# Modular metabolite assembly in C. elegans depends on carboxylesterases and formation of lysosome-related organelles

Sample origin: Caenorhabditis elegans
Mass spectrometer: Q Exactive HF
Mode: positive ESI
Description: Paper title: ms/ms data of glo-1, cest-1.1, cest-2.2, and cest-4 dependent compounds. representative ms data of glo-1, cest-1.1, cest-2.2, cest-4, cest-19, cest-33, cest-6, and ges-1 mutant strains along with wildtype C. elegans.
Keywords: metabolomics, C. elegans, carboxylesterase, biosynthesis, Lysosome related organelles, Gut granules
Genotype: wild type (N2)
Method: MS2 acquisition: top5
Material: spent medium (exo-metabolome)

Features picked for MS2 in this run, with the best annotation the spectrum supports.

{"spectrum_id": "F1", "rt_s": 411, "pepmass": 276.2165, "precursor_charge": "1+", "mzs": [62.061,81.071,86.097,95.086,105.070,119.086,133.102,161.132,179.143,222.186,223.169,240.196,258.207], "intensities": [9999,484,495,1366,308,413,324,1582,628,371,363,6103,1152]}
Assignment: C14H30NO4+; most likely C14H29NO4 as [M+H]+. No structure assigned. Confidence 0.96.
Assigned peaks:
  62.061: C2H8NO+
  81.071: C6H9+
  86.097: C5H12N+
  95.086: C7H11+
  119.086: C9H11+
  161.132: C12H17+
  179.143: C12H19O+
  240.196: C14H26NO2+
  258.207: C14H28NO3+

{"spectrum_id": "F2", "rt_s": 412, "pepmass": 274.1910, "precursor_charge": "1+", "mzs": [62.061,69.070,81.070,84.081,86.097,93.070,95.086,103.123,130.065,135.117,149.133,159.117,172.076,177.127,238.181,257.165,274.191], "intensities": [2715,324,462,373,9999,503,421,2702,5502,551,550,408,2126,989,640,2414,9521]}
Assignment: C16H24N3O+; most likely C16H23N3O as [M+H]+. No structure assigned. Likely class: Indoles and derivatives. Confidence 0.96.
Assigned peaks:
  62.061: C2H8NO+
  81.070: C6H9+
  86.097: C5H12N+
  93.070: C7H9+
  95.086: C7H11+
  103.123: C5H15N2+
  130.065: C9H8N+
  135.117: C10H15+
  149.133: C11H17+
  159.117: C12H15+
  172.076: C11H10NO+
  177.127: C12H17O+
  274.191: precursor
Ranked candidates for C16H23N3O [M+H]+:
  NCCCCCNC(=O)CCc1c[nH]c2ccccc12 (in silico): 0.20
  something else: 0.80

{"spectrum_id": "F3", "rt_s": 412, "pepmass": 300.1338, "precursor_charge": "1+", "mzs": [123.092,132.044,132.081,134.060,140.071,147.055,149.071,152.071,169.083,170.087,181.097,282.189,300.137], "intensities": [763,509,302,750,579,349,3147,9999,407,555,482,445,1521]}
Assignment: C16H18N3O3+; most likely C16H17N3O3 as [M+H]+. No structure assigned. Confidence 0.96.
Assigned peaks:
  123.092: C7H11N2+
  132.044: C8H6NO+
  134.060: C8H8NO+
  140.071: C7H10NO2+
  149.071: C8H9N2O+
  152.071: C8H10NO2+
  181.097: C9H13N2O2+
  300.137: precursor

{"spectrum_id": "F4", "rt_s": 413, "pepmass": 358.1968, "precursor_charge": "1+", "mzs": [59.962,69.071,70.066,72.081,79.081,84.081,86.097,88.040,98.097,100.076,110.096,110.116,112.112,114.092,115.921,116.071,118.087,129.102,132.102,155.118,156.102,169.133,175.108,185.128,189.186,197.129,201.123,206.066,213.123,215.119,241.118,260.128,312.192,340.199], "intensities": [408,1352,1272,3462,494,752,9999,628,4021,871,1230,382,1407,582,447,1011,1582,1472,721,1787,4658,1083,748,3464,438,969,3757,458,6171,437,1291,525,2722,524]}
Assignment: C16H28N3O6+; most likely C16H27N3O6 as [M+H]+. No structure assigned. Confidence 0.95.
Assigned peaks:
  69.071: C5H9+
  70.066: C4H8N+
  72.081: C4H10N+
  84.081: C5H10N+
  86.097: C5H12N+
  88.040: C3H6NO2+
  98.097: C6H12N+
  100.076: C5H10NO+
  110.096: C7H12N+
  112.112: C7H14N+
  114.092: C6H12NO+
  116.071: C5H10NO2+
  118.087: C5H12NO2+
  129.102: C6H13N2O+
  132.102: C6H14NO2+
  155.118: C8H15N2O+
  156.102: C8H14NO2+
  169.133: C9H17N2O+
  175.108: C7H15N2O3+
  185.128: C9H17N2O2+
  189.186: C11H25O2+
  197.129: C10H17N2O2+
  201.123: C9H17N2O3+
  206.066: C7H12NO6+
  213.123: C10H17N2O3+
  215.119: C13H15N2O+
  260.128: C15H18NO3+
  312.192: C15H26N3O4+

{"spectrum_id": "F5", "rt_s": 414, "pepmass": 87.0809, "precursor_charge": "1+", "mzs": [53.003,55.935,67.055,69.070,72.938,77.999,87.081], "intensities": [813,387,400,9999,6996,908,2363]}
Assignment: The ion is C5H11O+. Confidence 0.92.
Assigned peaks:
  69.070: C5H9+
  87.081: precursor
Ranked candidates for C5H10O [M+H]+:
  Cyclopentanol, OC1CCCC1: 0.18
  2-methyl-3-buten-2-ol, C=CC(C)(C)O: 0.05
  2-Methyltetrahydrofuran, CC1CCCO1: 0.05
  3-Methyl-3-buten-2-ol, (R)-, C=C(C)C(C)O: 0.03
  something else: 0.69
